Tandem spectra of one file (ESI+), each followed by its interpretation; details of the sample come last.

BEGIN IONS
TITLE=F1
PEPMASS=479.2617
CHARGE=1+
95.086 3
107.085 5 C8H11+
121.101 4
123.079 3
135.117 8
139.111 5 C9H15O+
153.127 5
165.090 5 C10H13O2+
167.107 8 C10H15O2+
183.101 10 C10H15O3+
205.084 41 C10H14NaO3+
206.088 7
207.099 38 C10H16NaO3+
208.102 4
265.104 22 C12H18NaO5+
266.109 4
267.119 8 C12H20NaO5+
356.190 7
357.204 41
358.208 11
359.219 100
360.222 24
417.225 20
418.228 4
419.240 33 C22H36NaO6+
420.243 9
477.245 6
479.260 6 C24H40NaO8+ (precursor)
END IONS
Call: C24H40NaO8+; most likely C24H40O8 as [M+Na]+. No structure assigned. (p = 0.97). tR 6.0 min.

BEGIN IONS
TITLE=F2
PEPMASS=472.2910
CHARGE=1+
95.085 21 C7H11+
105.069 10 C8H9+
107.085 30 C8H11+
119.086 14 C9H11+
121.101 34
123.080 33
123.118 13
133.101 18
135.116 95
139.111 36 C9H15O+
147.080 16 C10H11O+
149.095 24
151.111 15
153.127 79
154.131 13
165.091 96 C10H13O2+
166.094 13
167.106 76 C10H15O2+
183.102 100 C10H15O3+
184.105 12
185.117 15 C10H17O3+
205.083 19
219.139 15 C14H19O2+
265.105 11
333.207 16
355.188 53 C22H27O4+
357.203 17
415.209 18
END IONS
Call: C24H42NO8+; most likely C24H38O8 as [M+NH4]+. No structure assigned. Likely class: Prenol lipids. (p = 0.97). tR 6.0 min.

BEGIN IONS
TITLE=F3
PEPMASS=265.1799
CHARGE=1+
81.070 34 C6H9+
93.070 35 C7H9+
95.087 43
105.070 39 C8H9+
107.086 65 C8H11+
109.101 78 C8H13+
119.085 69 C9H11+
121.101 31
123.045 40
131.084 57
133.064 29 C9H9O+
133.100 63
135.081 28
135.117 32
145.101 62 C11H13+
147.081 40 C10H11O+
147.115 54
149.097 27
159.079 31
159.117 34 C12H15+
165.092 26
187.149 29 C14H19+
189.166 30
201.163 45 C15H21+
219.174 100 C15H23O+
229.160 29
247.170 56 C16H23O2+
265.179 61 C16H25O3+ (precursor)
END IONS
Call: Ion formula C16H25O3+; adduct and structure open. (p = 0.97). tR 6.0 min.

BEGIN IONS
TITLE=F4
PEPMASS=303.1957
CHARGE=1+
95.086 5 C7H11+
123.044 27 C7H7O2+
135.044 9 C8H7O2+
137.059 5 C8H9O2+
137.132 8 C10H17+
141.055 15 C7H9O3+
147.044 17 C9H7O2+
149.059 7 C9H9O2+
151.039 32 C8H7O3+
151.075 9 C9H11O2+
161.060 8 C10H9O2+
167.070 16 C9H11O3+
177.091 3 C11H13O2+
179.070 57 C10H11O3+
180.074 6
189.090 5 C12H13O2+
201.090 3 C13H13O2+
203.107 14 C13H15O2+
207.102 4 C12H15O3+
215.107 9 C14H15O2+
217.122 10 C14H17O2+
221.117 10 C13H17O3+
229.123 9 C15H17O2+
235.133 4 C14H19O3+
247.133 3 C15H19O3+
285.185 45 C19H25O2+
286.188 8
303.195 100 C19H27O3+ (precursor)
END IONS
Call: Ion formula C19H27O3+; adduct and structure open. (p = 1.00). tR 6.0 min.

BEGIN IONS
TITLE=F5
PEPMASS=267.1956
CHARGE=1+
79.055 13
91.054 15 C7H7+
93.069 37 C7H9+
95.085 23 C7H11+
105.070 61 C8H9+
107.086 61 C8H11+
109.100 18
119.085 100 C9H11+
121.100 32
123.115 12
131.085 14 C10H11+
133.101 96
135.081 16 C9H11O+
135.116 20
145.102 19
147.083 15
147.118 51
149.133 32 C11H17+
153.091 34 C9H13O2+
161.095 11
161.134 16
165.090 60 C10H13O2+
167.106 12 C10H15O2+
179.106 17 C11H15O2+
189.164 91 C14H21+
207.174 14 C14H23O+
219.175 16 C15H23O+
249.183 19
END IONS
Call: C16H27O3+; most likely C16H26O3 as [M+H]+. No structure assigned. (p = 0.94). tR 6.1 min.

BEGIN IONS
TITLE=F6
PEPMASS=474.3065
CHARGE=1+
95.086 5 C7H11+
107.085 28 C8H11+
109.101 7 C8H13+
121.101 31
123.082 5
123.116 5
133.101 6
135.117 37
136.120 5
139.112 72 C9H15O+
140.115 6
149.096 16
151.112 5
153.127 39
165.091 15 C10H13O2+
167.107 100 C10H15O2+
168.110 10
183.101 11 C10H15O3+
185.117 30 C10H17O3+
186.122 5
205.083 9
207.099 19
267.120 7
355.189 17
357.204 20 C22H29O4+
359.220 9 C22H31O4+
415.210 6
417.225 11
END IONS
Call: C24H44NO8+; most likely C24H40O8 as [M+NH4]+. No structure assigned. (p = 0.94). tR 6.1 min.

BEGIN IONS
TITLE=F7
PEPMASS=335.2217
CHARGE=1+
81.069 26 C6H9+
93.069 39 C7H9+
95.086 33 C7H11+
105.070 36 C8H9+
107.086 75 C8H11+
109.065 26 C7H9O+
109.101 50 C8H13+
119.085 37 C9H11+
121.102 96
123.080 43
123.118 50
125.096 21 C8H13O+
131.086 24
133.102 40
135.116 100
136.052 32 C8H8O2+•
137.096 24 C9H13O+
139.112 43 C9H15O+
145.102 25 C11H13+
147.081 52 C10H11O+
147.115 24
149.095 65
151.112 35
153.127 44
159.117 22 C12H15+
161.097 19 C11H13O+
165.091 79 C10H13O2+
167.105 47
END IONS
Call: Ion formula C20H31O4+; adduct and structure open. (p = 1.00). tR 6.1 min.

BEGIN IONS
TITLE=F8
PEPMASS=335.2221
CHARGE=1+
81.071 13
93.070 31 C7H9+
95.086 23
105.069 28 C8H9+
107.085 57 C8H11+
109.100 36 C8H13+
119.084 33 C9H11+
121.101 59
123.081 44
123.116 27
125.060 13 C7H9O2+
131.087 18
133.101 30
135.080 18 C9H11O+
135.117 100
136.052 13 C8H8O2+•
137.096 21 C9H13O+
139.111 22 C9H15O+
145.101 21 C11H13+
147.080 46 C10H11O+
147.117 12 C11H15+
149.096 47
151.111 33
153.127 54
159.117 13 C12H15+
165.091 69 C10H13O2+
167.108 39
187.147 14
END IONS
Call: Ion formula C20H31O4+; adduct and structure open. (p = 1.00). tR 6.1 min.

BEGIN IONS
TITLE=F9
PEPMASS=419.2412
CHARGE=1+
93.071 4
107.086 9 C8H11+
109.101 5 C8H13+
121.100 4
123.082 3
123.117 6
133.102 5
135.118 18
149.096 5
151.111 6
153.128 9
155.109 3
175.111 5 C12H15O+
205.084 4
207.100 12 C10H16NaO3+
208.102 3
301.181 4 C19H25O3+
357.205 19
358.205 4
359.220 100 C20H32NaO4+
360.221 19
361.234 27 C20H34NaO4+
362.240 5
417.225 4
419.241 13 C22H36NaO6+ (precursor)
END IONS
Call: C22H36NaO6+; most likely C22H36O6 as [M+Na]+. No structure assigned. Likely class: Prenol lipids. (p = 0.97). tR 6.1 min.

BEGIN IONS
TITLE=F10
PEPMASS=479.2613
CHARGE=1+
135.116 4
205.084 36 C10H14NaO3+
206.087 5
207.099 12 C10H16NaO3+
223.094 12 C10H16NaO4+
265.106 6 C14H17O5+
267.121 6 C12H20NaO5+
357.204 100
358.207 24
359.218 9 C20H32NaO4+
417.225 44
418.229 11
419.238 6 C22H36NaO6+
477.247 8
END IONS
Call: C24H40NaO8+; most likely C24H40O8 as [M+Na]+. No structure assigned. (p = 0.95). tR 6.1 min.

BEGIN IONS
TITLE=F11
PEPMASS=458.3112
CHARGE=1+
93.069 17 C7H9+
105.071 9
107.086 42 C8H11+
108.089 9
109.066 9 C7H9O+
109.102 25 C8H13+
121.101 20
123.081 10
123.117 37
125.097 17 C8H13O+
133.101 45
135.117 100
137.096 15 C9H13O+
139.112 8 C9H15O+
145.101 8 C11H13+
149.096 40
151.112 62
152.116 9
153.090 37 C9H13O2+
153.128 55
165.092 8 C10H13O2+
167.108 13
211.134 8 C12H19O3+
339.192 9
341.176 14
341.209 26 C22H29O3+
343.225 23 C22H31O3+
401.230 14
END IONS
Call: C24H44NO7+; most likely C24H40O7 as [M+NH4]+. No structure assigned. (p = 0.92). tR 6.1 min.

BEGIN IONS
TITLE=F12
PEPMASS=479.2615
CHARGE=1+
107.085 4 C8H11+
135.116 8
139.111 5 C9H15O+
153.127 4
167.107 6 C10H15O2+
185.115 3
205.084 40 C10H14NaO3+
206.088 4
207.099 22 C10H16NaO3+
223.094 8 C10H16NaO4+
265.105 9 C12H18NaO5+
267.121 4
357.204 100
358.207 21
359.219 60 C20H32NaO4+
360.223 15
417.225 46
418.228 9
419.239 19 C22H36NaO6+
420.241 5
477.248 7
479.262 5 C24H40NaO8+ (precursor)
END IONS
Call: C24H40NaO8+; most likely C24H40O8 as [M+Na]+. No structure assigned. (p = 0.97). tR 6.2 min.

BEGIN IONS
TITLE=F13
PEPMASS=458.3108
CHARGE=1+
93.070 20 C7H9+
105.069 7 C8H9+
107.086 37 C8H11+
109.065 19 C7H9O+
109.102 21
121.102 32
123.081 10
123.117 28
125.096 10 C8H13O+
133.101 40
135.116 100
136.120 8
137.097 12 C9H13O+
139.112 16 C9H15O+
149.096 45
151.112 65
153.091 23 C9H13O2+
153.127 54
165.091 13 C10H13O2+
167.106 19 C10H15O2+
191.107 8 C12H15O2+
211.135 10 C15H17N+•
339.194 12
341.208 46
343.223 21
399.214 15
401.231 18
402.239 7
END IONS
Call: C24H44NO7+; most likely C24H40O7 as [M+NH4]+. No structure assigned. (p = 0.92). tR 6.2 min.

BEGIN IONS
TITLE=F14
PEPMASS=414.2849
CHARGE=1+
93.071 31 C7H9+
95.085 15 C7H11+
105.070 16 C8H9+
107.085 45 C8H11+
109.065 20 C7H9O+
109.101 18 C8H13+
119.085 13 C9H11+
121.101 31
123.081 13
123.116 25
133.101 29
135.117 100
137.095 13 C9H13O+
139.111 21 C9H15O+
145.102 14 C11H13+
149.096 32
151.113 32
153.127 36
165.091 25 C10H13O2+
167.106 44 C10H15O2+
183.101 14 C10H15O3+
187.148 22 C14H19+
273.221 33 C19H29O+
301.215 36 C20H29O2+
319.227 35 C20H31O3+
355.189 22
357.203 16
359.220 20
END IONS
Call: C22H40NO6+; most likely C22H36O6 as [M+NH4]+. No structure assigned. (p = 0.92). tR 6.2 min.

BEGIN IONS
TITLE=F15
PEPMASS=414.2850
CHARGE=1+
81.070 8 C6H9+
93.069 20 C7H9+
95.086 10
107.086 42 C8H11+
109.065 13 C7H9O+
109.101 20 C8H13+
121.101 44
123.082 11
123.116 32
125.059 14 C7H9O2+
125.097 11
133.100 16
135.116 100
136.119 12
137.094 11
139.112 27 C9H15O+
149.096 25
151.112 27
153.127 67
165.091 13 C10H13O2+
167.106 37 C10H15O2+
187.148 15 C14H19+
273.221 20 C19H29O+
301.216 19 C20H29O2+
319.228 17 C20H31O3+
355.186 26
357.205 19
359.217 14
END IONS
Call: C22H40NO6+; most likely C22H36O6 as [M+NH4]+. No structure assigned. (p = 0.93). tR 6.2 min.

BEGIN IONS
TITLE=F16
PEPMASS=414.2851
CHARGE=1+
81.070 10 C6H9+
93.070 21 C7H9+
95.085 14 C7H11+
105.070 7 C8H9+
107.085 31 C8H11+
109.065 8 C7H9O+
109.101 10 C8H13+
119.085 11 C9H11+
121.101 58
122.105 7
123.081 7
123.117 20
125.059 13 C7H9O2+
133.102 11
135.116 100
136.120 9
139.111 35 C9H15O+
149.096 22
151.111 13
153.128 58
165.090 16 C10H13O2+
167.107 37 C10H15O2+
183.100 7 C10H15O3+
187.148 7 C14H19+
273.218 10
319.226 10 C20H31O3+
357.203 17
359.220 9
END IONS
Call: C22H40NO6+; most likely C22H36O6 as [M+NH4]+. No structure assigned. (p = 0.93). tR 6.3 min.

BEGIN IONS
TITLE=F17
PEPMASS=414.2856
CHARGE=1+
91.055 4 C7H7+
93.070 9 C7H9+
95.085 5 C7H11+
105.069 3
107.085 30 C8H11+
108.088 3
109.065 3
109.101 4 C8H13+
119.085 100 C9H11+
120.089 9
121.101 26
123.079 3
123.117 4
133.065 4
135.081 17 C9H11O+
135.117 58
136.120 6
139.112 32 C9H15O+
140.115 4
149.096 8
151.111 3
153.127 15
165.091 6 C10H13O2+
167.107 26 C10H15O2+
185.117 4
319.226 3
359.219 4
END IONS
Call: C22H40NO6+; most likely C22H36O6 as [M+NH4]+. No structure assigned. (p = 0.91). tR 6.3 min.

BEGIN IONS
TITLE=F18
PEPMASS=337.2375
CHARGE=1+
81.071 30 C6H9+
93.070 39 C7H9+
95.051 12
95.086 38 C7H11+
97.065 20 C6H9O+
105.069 25
107.086 68 C8H11+
109.064 19 C7H9O+
109.102 53 C8H13+
119.086 26 C9H11+
121.101 92
123.080 30
123.116 54
125.060 15 C7H9O2+
133.101 42
135.117 100
137.096 17 C9H13O+
139.112 31 C9H15O+
145.101 13 C11H13+
147.082 14
147.117 14 C11H15+
149.095 32
151.111 45
153.127 68
161.132 13 C12H17+
165.091 47 C10H13O2+
167.105 35
187.149 15
END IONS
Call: Ion formula C20H33O4+; adduct and structure open. (p = 1.00). tR 6.3 min.

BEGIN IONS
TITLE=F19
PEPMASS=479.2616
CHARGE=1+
107.086 13 C8H11+
123.081 8
123.117 11
133.102 11
135.117 41
137.099 9
139.111 10 C9H15O+
149.096 20
151.111 15
153.126 10
163.113 7
175.112 8 C12H15O+
191.103 7
205.083 29 C10H14NaO3+
207.099 41 C10H16NaO3+
223.094 32 C10H16NaO4+
265.105 23 C12H18NaO5+
267.119 16 C12H20NaO5+
356.190 23
357.204 100
358.208 20
359.217 26 C20H32NaO4+
416.216 7
417.224 45 C22H34NaO6+
418.228 9
419.239 16 C22H36NaO6+
477.244 17
477.313 8
END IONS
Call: C24H40NaO8+; most likely C24H40O8 as [M+Na]+. No structure assigned. (p = 0.94). tR 6.3 min.

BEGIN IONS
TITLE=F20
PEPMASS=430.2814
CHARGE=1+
93.070 19 C7H9+
107.085 44 C8H11+
109.065 16 C7H9O+
109.101 15 C8H13+
111.045 8
119.085 25 C9H11+
121.101 14
123.080 11
123.117 13
125.097 9
133.101 16
135.080 26 C9H11O+
135.117 100
136.120 14
141.055 13 C7H9O3+
145.102 8
147.116 7 C11H15+
149.096 16
151.109 13
153.092 7
153.126 20
163.075 8 C10H11O2+
165.090 10 C10H13O2+
167.106 33 C10H15O2+
172.132 7 C9H18NO2+
181.086 8 C10H13O3+
371.183 12
373.202 10
END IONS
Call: C22H40NO7+; most likely C22H36O7 as [M+NH4]+. No structure assigned. (p = 0.95). tR 6.3 min.

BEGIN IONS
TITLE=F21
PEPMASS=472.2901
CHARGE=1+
93.069 24 C7H9+
95.085 8 C7H11+
107.085 32 C8H11+
109.064 13 C7H9O+
109.102 12 C8H13+
119.086 10 C9H11+
121.101 17
123.080 18
123.117 15
133.101 15
135.116 100
136.121 11
137.097 11 C9H13O+
139.111 16 C9H15O+
147.080 7 C10H11O+
149.096 25
151.112 40
153.128 21
165.091 68 C10H13O2+
167.107 25 C10H15O2+
183.101 60 C10H15O3+
184.108 6
185.117 7 C10H17O3+
205.083 9
223.093 11
355.188 32 C22H27O4+
357.204 22 C22H29O4+
415.209 14
END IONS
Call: C24H42NO8+; most likely C24H38O8 as [M+NH4]+. No structure assigned. Likely class: Prenol lipids. (p = 0.96). tR 6.4 min.

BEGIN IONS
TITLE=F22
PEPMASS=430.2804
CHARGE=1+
91.055 12
93.069 37 C7H9+
95.086 13 C7H11+
105.069 7
107.085 24 C8H11+
108.089 6
109.065 15 C7H9O+
109.102 17 C8H13+
119.086 10 C9H11+
121.101 19
123.080 16
123.117 12
125.096 10 C8H13O+
131.085 6 C10H11+
133.101 14
135.116 100
136.120 15
137.097 15 C9H13O+
139.110 7
149.096 18
151.112 19
153.128 25
159.115 6
165.091 8 C10H13O2+
167.106 16 C10H15O2+
168.111 6
237.074 12
373.198 7
END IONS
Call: C22H40NO7+; most likely C22H36O7 as [M+NH4]+. No structure assigned. (p = 0.96). tR 6.4 min.

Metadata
Source given for the study: food metagenome
MS platform: maXis
Run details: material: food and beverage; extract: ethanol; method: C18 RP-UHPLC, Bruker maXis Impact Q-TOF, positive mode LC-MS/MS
Data set: Global Foodomics dataset 3500
